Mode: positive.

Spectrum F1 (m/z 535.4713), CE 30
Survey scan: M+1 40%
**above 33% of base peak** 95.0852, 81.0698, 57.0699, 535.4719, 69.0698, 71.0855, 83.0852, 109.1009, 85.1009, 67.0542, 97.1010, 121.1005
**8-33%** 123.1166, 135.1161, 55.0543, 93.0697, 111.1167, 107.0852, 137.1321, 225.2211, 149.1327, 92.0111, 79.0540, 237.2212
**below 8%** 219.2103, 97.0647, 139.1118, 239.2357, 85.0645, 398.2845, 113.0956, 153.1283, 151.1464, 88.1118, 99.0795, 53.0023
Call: Composition C34H63O4+; not identified further. Class: Glycerolipids. RT = 25.2 min.
Annotated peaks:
- 55.0543 C4H7+
- 57.0699 C4H9+
- 67.0542 C5H7+
- 69.0698 C5H9+
- 71.0855 C5H11+
- 79.0540 C6H7+
- 81.0698 C6H9+
- 83.0852 C6H11+
- 85.1009 C6H13+
- 93.0697 C7H9+
- 95.0852 C7H11+
- 97.0647 C6H9O+
- 97.1010 C7H13+
- 107.0852 C8H11+
- 109.1009 C8H13+
- 111.1167 C8H15+
- 121.1005 C9H13+
- 123.1166 C9H15+
- 135.1161 C10H15+
- 137.1321 C10H17+
- 139.1118 C9H15O+
- 149.1327 C11H17+
- 219.2103 C16H27+
- 225.2211 C15H29O+
- 237.2212 C16H29O+
- 239.2357 C16H31O+
- 535.4719 C34H63O4+ precursor

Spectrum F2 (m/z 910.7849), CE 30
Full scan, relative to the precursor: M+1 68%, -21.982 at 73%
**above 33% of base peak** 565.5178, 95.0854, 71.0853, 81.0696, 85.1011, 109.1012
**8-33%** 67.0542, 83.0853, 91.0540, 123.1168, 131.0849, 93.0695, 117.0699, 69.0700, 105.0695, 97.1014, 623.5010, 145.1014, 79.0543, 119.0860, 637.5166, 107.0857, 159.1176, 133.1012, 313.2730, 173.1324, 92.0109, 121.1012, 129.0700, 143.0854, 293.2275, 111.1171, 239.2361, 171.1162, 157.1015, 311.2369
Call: Lipid: TG 55:6 (C58H100O6, [M+NH4]+). Only the total of carbons and double bonds is known. RT = 25.5 min.
Annotated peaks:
- 67.0542 C5H7+
- 69.0700 C5H9+
- 71.0853 C5H11+
- 79.0543 C6H7+
- 81.0696 C6H9+
- 83.0853 C6H11+
- 85.1011 C6H13+
- 91.0540 C7H7+
- 93.0695 C7H9+
- 95.0854 C7H11+
- 97.1014 C7H13+
- 105.0695 C8H9+
- 107.0857 C8H11+
- 109.1012 C8H13+
- 111.1171 C8H15+
- 117.0699 C9H9+
- 119.0860 C9H11+
- 121.1012 C9H13+
- 123.1168 C9H15+
- 129.0700 C10H9+
- 131.0849 C10H11+
- 133.1012 C10H13+
- 143.0854 C11H11+
- 145.1014 C11H13+
- 157.1015 C12H13+
- 171.1162 C13H15+
- 173.1324 C13H17+
- 239.2361 C16H31O+
- 311.2369 C22H31O+
- 313.2730 C19H37O3+
- 565.5178 C36H69O4+
- 623.5010 C41H67O4+
- 637.5166 C42H69O4+

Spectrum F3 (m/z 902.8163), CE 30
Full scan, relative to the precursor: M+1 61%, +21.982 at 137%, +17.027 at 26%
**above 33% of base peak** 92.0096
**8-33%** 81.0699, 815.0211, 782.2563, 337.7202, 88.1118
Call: Composition C57H108NO6+; not identified further. RT = 25.4 min.
Annotated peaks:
- 81.0699 C6H9+

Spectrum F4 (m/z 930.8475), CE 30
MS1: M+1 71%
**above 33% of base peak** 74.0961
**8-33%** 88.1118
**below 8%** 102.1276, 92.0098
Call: Composition C59H112NO6+; not identified further. Class: Glycerolipids. RT = 25.4 min

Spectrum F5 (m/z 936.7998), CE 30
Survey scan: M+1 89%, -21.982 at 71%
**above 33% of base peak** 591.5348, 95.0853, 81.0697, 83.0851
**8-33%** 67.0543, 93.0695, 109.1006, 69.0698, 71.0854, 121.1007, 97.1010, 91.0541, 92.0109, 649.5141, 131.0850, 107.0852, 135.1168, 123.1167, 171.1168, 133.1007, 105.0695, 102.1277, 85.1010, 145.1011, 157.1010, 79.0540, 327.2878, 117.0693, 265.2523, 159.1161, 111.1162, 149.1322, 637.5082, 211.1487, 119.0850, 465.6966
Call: Composition C60H106NO6+; not identified further. Class: Glycerolipids. RT = 25.4 min.
Annotated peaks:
- 67.0543 C5H7+
- 69.0698 C5H9+
- 71.0854 C5H11+
- 79.0540 C6H7+
- 81.0697 C6H9+
- 83.0851 C6H11+
- 85.1010 C6H13+
- 91.0541 C7H7+
- 93.0695 C7H9+
- 95.0853 C7H11+
- 97.1010 C7H13+
- 105.0695 C8H9+
- 107.0852 C8H11+
- 109.1006 C8H13+
- 111.1162 C8H15+
- 117.0693 C9H9+
- 119.0850 C9H11+
- 121.1007 C9H13+
- 123.1167 C9H15+
- 131.0850 C10H11+
- 133.1007 C10H13+
- 135.1168 C10H15+
- 145.1011 C11H13+
- 149.1322 C11H17+
- 157.1010 C12H13+
- 159.1161 C12H15+
- 171.1168 C13H15+
- 265.2523 C18H33O+
- 327.2878 C20H39O3+
- 591.5348 C38H71O4+

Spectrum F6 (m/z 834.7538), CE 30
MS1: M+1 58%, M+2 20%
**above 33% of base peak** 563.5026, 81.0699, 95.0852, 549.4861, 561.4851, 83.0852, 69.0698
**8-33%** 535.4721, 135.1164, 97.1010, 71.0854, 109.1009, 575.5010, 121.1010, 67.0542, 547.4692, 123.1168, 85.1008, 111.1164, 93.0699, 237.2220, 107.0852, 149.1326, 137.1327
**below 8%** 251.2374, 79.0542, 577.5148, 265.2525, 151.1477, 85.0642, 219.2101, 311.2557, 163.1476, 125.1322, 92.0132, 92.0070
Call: Level 3: TG 49:2 | C52H96O6 | [M+NH4]+. Sum composition; the individual chains are not resolved. RT = 25.2 min.
Annotated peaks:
- 67.0542 C5H7+
- 69.0698 C5H9+
- 71.0854 C5H11+
- 79.0542 C6H7+
- 81.0699 C6H9+
- 83.0852 C6H11+
- 85.0642 C5H9O+
- 85.1008 C6H13+
- 93.0699 C7H9+
- 95.0852 C7H11+
- 97.1010 C7H13+
- 107.0852 C8H11+
- 109.1009 C8H13+
- 111.1164 C8H15+
- 121.1010 C9H13+
- 123.1168 C9H15+
- 125.1322 C9H17+
- 135.1164 C10H15+
- 137.1327 C10H17+
- 149.1326 C11H17+
- 151.1477 C11H19+
- 163.1476 C12H19+
- 219.2101 C16H27+
- 265.2525 C18H33O+
- 535.4721 C34H63O4+
- 547.4692 C35H63O4+
- 549.4861 C35H65O4+
- 561.4851 C36H65O4+
- 563.5026 C36H67O4+
- 575.5010 C37H67O4+

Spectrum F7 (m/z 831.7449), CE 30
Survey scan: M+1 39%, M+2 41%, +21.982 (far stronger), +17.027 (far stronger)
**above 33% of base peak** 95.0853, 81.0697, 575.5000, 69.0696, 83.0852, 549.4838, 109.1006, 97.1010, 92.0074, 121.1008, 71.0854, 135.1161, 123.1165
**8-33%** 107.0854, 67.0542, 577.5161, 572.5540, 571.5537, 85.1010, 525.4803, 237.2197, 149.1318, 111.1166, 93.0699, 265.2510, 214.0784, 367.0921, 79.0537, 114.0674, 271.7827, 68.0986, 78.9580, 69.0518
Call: Best ion formula, uncertain: C53H99O6+. RT = 25.4 min.
Annotated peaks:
- 67.0542 C5H7+
- 69.0696 C5H9+
- 71.0854 C5H11+
- 79.0537 C6H7+
- 81.0697 C6H9+
- 83.0852 C6H11+
- 85.1010 C6H13+
- 93.0699 C7H9+
- 95.0853 C7H11+
- 97.1010 C7H13+
- 107.0854 C8H11+
- 109.1006 C8H13+
- 111.1166 C8H15+
- 121.1008 C9H13+
- 123.1165 C9H15+
- 135.1161 C10H15+
- 149.1318 C11H17+
- 237.2197 C16H29O+
- 265.2510 C18H33O+
- 575.5000 C37H67O4+
- 577.5161 C37H69O4+

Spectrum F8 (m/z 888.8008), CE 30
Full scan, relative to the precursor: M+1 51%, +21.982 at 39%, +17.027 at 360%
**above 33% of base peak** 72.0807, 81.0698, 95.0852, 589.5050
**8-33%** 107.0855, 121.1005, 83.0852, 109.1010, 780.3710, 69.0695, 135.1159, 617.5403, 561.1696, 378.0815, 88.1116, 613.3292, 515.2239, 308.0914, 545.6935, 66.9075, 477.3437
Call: Composition C56H106NO6+; not identified further. RT = 25.1 min.
Annotated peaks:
- 69.0695 C5H9+
- 81.0698 C6H9+
- 83.0852 C6H11+
- 95.0852 C7H11+
- 107.0855 C8H11+
- 109.1010 C8H13+
- 121.1005 C9H13+
- 135.1159 C10H15+
- 477.3437 C28H47NO5+•
- 589.5050 C37H67NO4+•

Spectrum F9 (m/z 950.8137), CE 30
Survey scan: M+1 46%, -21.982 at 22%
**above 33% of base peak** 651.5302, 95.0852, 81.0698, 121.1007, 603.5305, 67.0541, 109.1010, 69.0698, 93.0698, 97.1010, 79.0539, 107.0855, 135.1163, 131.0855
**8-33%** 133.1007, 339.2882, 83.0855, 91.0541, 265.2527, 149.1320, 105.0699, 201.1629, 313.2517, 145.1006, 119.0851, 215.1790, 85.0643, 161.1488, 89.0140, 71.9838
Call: Level 3: TG 58:7 | C61H104O6 | [M+NH4]+. Only the total of carbons and double bonds is known. RT = 25.3 min.
Annotated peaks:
- 67.0541 C5H7+
- 69.0698 C5H9+
- 79.0539 C6H7+
- 81.0698 C6H9+
- 83.0855 C6H11+
- 85.0643 C5H9O+
- 91.0541 C7H7+
- 93.0698 C7H9+
- 95.0852 C7H11+
- 97.1010 C7H13+
- 105.0699 C8H9+
- 107.0855 C8H11+
- 109.1010 C8H13+
- 119.0851 C9H11+
- 121.1007 C9H13+
- 131.0855 C10H11+
- 133.1007 C10H13+
- 135.1163 C10H15+
- 145.1006 C11H13+
- 149.1320 C11H17+
- 201.1629 C15H21+
- 215.1790 C16H23+
- 265.2527 C18H33O+
- 313.2517 C22H33O+
- 339.2882 C21H39O3+

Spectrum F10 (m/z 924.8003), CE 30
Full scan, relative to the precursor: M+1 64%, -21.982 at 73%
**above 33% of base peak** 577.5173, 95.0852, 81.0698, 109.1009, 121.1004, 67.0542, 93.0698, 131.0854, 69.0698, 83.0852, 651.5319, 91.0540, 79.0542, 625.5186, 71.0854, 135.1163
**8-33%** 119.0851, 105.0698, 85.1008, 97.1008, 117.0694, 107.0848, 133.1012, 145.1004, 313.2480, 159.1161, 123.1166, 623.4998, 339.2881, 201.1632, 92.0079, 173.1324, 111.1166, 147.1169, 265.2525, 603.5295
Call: [M+NH4]+ of TG 56:6, C59H102O6 (rule-based lipid annotation). RT = 25.4 min.
Annotated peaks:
- 67.0542 C5H7+
- 69.0698 C5H9+
- 71.0854 C5H11+
- 79.0542 C6H7+
- 81.0698 C6H9+
- 83.0852 C6H11+
- 85.1008 C6H13+
- 91.0540 C7H7+
- 93.0698 C7H9+
- 95.0852 C7H11+
- 97.1008 C7H13+
- 105.0698 C8H9+
- 107.0848 C8H11+
- 109.1009 C8H13+
- 111.1166 C8H15+
- 117.0694 C9H9+
- 119.0851 C9H11+
- 121.1004 C9H13+
- 123.1166 C9H15+
- 131.0854 C10H11+
- 133.1012 C10H13+
- 135.1163 C10H15+
- 145.1004 C11H13+
- 147.1169 C11H15+
- 159.1161 C12H15+
- 173.1324 C13H17+
- 201.1632 C15H21+
- 265.2525 C18H33O+
- 339.2881 C21H39O3+
- 577.5173 C37H69O4+
- 623.4998 C41H67O4+
- 625.5186 C41H69O4+
- 651.5319 C43H71O4+

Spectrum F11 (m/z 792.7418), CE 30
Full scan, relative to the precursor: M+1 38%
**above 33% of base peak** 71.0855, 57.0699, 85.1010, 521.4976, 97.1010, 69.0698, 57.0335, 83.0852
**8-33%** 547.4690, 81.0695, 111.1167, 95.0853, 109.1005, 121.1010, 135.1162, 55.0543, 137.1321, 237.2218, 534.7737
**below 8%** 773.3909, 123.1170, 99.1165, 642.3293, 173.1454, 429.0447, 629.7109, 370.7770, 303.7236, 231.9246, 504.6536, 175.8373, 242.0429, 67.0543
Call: Likely formula C50H94O5 ([M+NH4]+, ion C50H98NO5+). Class: Glycerolipids. RT = 25.5 min.
Annotated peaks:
- 55.0543 C4H7+
- 57.0335 C3H5O+
- 57.0699 C4H9+
- 67.0543 C5H7+
- 69.0698 C5H9+
- 71.0855 C5H11+
- 81.0695 C6H9+
- 83.0852 C6H11+
- 85.1010 C6H13+
- 95.0853 C7H11+
- 97.1010 C7H13+
- 99.1165 C7H15+
- 109.1005 C8H13+
- 111.1167 C8H15+
- 121.1010 C9H13+
- 123.1170 C9H15+
- 135.1162 C10H15+
- 137.1321 C10H17+

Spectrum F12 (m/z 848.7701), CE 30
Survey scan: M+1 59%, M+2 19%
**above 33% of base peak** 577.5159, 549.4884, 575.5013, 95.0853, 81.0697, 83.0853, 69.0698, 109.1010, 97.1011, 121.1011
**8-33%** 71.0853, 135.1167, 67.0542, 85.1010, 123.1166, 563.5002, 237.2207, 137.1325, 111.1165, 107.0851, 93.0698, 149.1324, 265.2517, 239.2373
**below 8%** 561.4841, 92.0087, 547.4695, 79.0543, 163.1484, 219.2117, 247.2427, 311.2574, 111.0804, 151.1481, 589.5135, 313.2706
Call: [M+NH4]+ of TG 50:2, C53H98O6 (rule-based lipid annotation). RT = 25.5 min.
Annotated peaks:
- 67.0542 C5H7+
- 69.0698 C5H9+
- 71.0853 C5H11+
- 79.0543 C6H7+
- 81.0697 C6H9+
- 83.0853 C6H11+
- 85.1010 C6H13+
- 93.0698 C7H9+
- 95.0853 C7H11+
- 97.1011 C7H13+
- 107.0851 C8H11+
- 109.1010 C8H13+
- 111.0804 C7H11O+
- 111.1165 C8H15+
- 121.1011 C9H13+
- 123.1166 C9H15+
- 135.1167 C10H15+
- 137.1325 C10H17+
- 149.1324 C11H17+
- 151.1481 C11H19+
- 163.1484 C12H19+
- 237.2207 C16H29O+
- 239.2373 C16H31O+
- 265.2517 C18H33O+
- 311.2574 C19H35O3+
- 547.4695 C35H63O4+
- 549.4884 C35H65O4+
- 563.5002 C36H67O4+
- 575.5013 C37H67O4+
- 577.5159 C37H69O4+

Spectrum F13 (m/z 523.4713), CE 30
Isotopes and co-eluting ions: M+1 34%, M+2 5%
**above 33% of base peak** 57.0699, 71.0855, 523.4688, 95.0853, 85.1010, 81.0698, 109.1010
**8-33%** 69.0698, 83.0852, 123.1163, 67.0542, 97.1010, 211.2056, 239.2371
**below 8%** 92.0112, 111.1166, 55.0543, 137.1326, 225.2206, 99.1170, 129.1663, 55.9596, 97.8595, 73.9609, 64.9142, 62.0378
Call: Composition C33H63O4+; not identified further. Class: Glycerolipids. RT = 25.6 min.
Annotated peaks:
- 55.0543 C4H7+
- 57.0699 C4H9+
- 67.0542 C5H7+
- 69.0698 C5H9+
- 71.0855 C5H11+
- 81.0698 C6H9+
- 83.0852 C6H11+
- 85.1010 C6H13+
- 95.0853 C7H11+
- 97.1010 C7H13+
- 109.1010 C8H13+
- 111.1166 C8H15+
- 123.1163 C9H15+
- 137.1326 C10H17+
- 211.2056 C14H27O+
- 225.2206 C15H29O+
- 239.2371 C16H31O+
- 523.4688 C33H63O4+ precursor

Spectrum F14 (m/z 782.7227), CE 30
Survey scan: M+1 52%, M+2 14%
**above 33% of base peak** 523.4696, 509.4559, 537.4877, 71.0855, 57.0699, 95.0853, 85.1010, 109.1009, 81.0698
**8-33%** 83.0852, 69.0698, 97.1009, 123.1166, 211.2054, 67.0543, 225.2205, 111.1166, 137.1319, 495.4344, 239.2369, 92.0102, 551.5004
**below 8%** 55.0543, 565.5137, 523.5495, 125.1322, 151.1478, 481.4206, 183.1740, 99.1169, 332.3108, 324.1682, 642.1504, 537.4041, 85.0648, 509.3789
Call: triacylglycerol; TG 45:0; C48H92O6; [M+NH4]+. Sum composition; the individual chains are not resolved. RT = 25.3 min.
Annotated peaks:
- 55.0543 C4H7+
- 57.0699 C4H9+
- 67.0543 C5H7+
- 69.0698 C5H9+
- 71.0855 C5H11+
- 81.0698 C6H9+
- 83.0852 C6H11+
- 85.1010 C6H13+
- 95.0853 C7H11+
- 97.1009 C7H13+
- 109.1009 C8H13+
- 111.1166 C8H15+
- 123.1166 C9H15+
- 137.1319 C10H17+
- 211.2054 C14H27O+
- 225.2205 C15H29O+
- 239.2369 C16H31O+
- 509.4559 C32H61O4+
- 523.4696 C33H63O4+
- 537.4877 C34H65O4+
- 551.5004 C35H67O4+

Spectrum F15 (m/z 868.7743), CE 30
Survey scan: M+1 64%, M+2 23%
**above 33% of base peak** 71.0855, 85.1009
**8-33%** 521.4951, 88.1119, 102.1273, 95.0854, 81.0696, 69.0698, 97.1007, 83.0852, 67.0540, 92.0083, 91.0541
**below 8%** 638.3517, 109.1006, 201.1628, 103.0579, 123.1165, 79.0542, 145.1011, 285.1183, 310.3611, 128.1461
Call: Composition C56H102NO5+; not identified further. Another ion of the same compound would help confirm this. RT = 25.4 min.
Annotated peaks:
- 67.0540 C5H7+
- 69.0698 C5H9+
- 71.0855 C5H11+
- 79.0542 C6H7+
- 81.0696 C6H9+
- 83.0852 C6H11+
- 85.1009 C6H13+
- 88.1119 C5H14N+
- 91.0541 C7H7+
- 95.0854 C7H11+
- 97.1007 C7H13+
- 102.1273 C6H16N+
- 109.1006 C8H13+
- 123.1165 C9H15+
- 145.1011 C11H13+
- 201.1628 C15H21+
- 521.4951 C37H63N+•

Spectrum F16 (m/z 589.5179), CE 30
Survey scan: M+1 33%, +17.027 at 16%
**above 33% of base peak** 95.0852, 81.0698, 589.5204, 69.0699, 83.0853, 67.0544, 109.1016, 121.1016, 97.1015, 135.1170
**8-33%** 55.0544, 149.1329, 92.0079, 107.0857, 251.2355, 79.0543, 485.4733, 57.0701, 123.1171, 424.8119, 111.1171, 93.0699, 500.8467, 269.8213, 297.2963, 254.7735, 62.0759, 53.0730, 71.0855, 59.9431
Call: Composition C38H69O4+; not identified further. Class: Glycerolipids. RT = 25.4 min.
Annotated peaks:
- 55.0544 C4H7+
- 57.0701 C4H9+
- 67.0544 C5H7+
- 69.0699 C5H9+
- 71.0855 C5H11+
- 79.0543 C6H7+
- 81.0698 C6H9+
- 83.0853 C6H11+
- 93.0699 C7H9+
- 95.0852 C7H11+
- 97.1015 C7H13+
- 107.0857 C8H11+
- 109.1016 C8H13+
- 111.1171 C8H15+
- 121.1016 C9H13+
- 123.1171 C9H15+
- 135.1170 C10H15+
- 149.1329 C11H17+
- 251.2355 C17H31O+
- 589.5204 C38H69O4+ precursor

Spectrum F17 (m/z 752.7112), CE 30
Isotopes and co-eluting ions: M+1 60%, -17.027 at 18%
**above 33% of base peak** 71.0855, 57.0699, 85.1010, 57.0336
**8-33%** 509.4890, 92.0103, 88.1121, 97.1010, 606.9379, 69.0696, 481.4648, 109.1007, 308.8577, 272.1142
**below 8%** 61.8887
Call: Composition C47H94NO5+; not identified further. Class: Glycerolipids. RT = 25.3 min.
Annotated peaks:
- 57.0336 C3H5O+
- 57.0699 C4H9+
- 69.0696 C5H9+
- 71.0855 C5H11+
- 85.1010 C6H13+
- 97.1010 C7H13+
- 109.1007 C8H13+

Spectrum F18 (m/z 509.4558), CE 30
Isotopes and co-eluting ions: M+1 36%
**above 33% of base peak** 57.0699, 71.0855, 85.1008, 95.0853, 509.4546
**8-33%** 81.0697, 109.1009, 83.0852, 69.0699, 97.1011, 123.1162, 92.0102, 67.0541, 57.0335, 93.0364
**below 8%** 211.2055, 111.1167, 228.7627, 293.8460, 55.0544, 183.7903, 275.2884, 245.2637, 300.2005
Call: Composition C32H61O4+; not identified further. Class: Glycerolipids. Possibly formed in the source. RT = 25.3 min.
Annotated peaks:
- 55.0544 C4H7+
- 57.0335 C3H5O+
- 57.0699 C4H9+
- 67.0541 C5H7+
- 69.0699 C5H9+
- 71.0855 C5H11+
- 81.0697 C6H9+
- 83.0852 C6H11+
- 85.1008 C6H13+
- 95.0853 C7H11+
- 97.1011 C7H13+
- 109.1009 C8H13+
- 111.1167 C8H15+
- 123.1162 C9H15+
- 211.2055 C14H27O+
- 509.4546 C32H61O4+ precursor

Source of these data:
Species: Mus musculus
Instrument: Thermo Q Exactive Orbitrap
Strain: 3T3-L1
Time: 96 h
Genotype: wild type
Material: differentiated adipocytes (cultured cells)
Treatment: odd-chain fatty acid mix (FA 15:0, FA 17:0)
Dose: 100 uM
Study: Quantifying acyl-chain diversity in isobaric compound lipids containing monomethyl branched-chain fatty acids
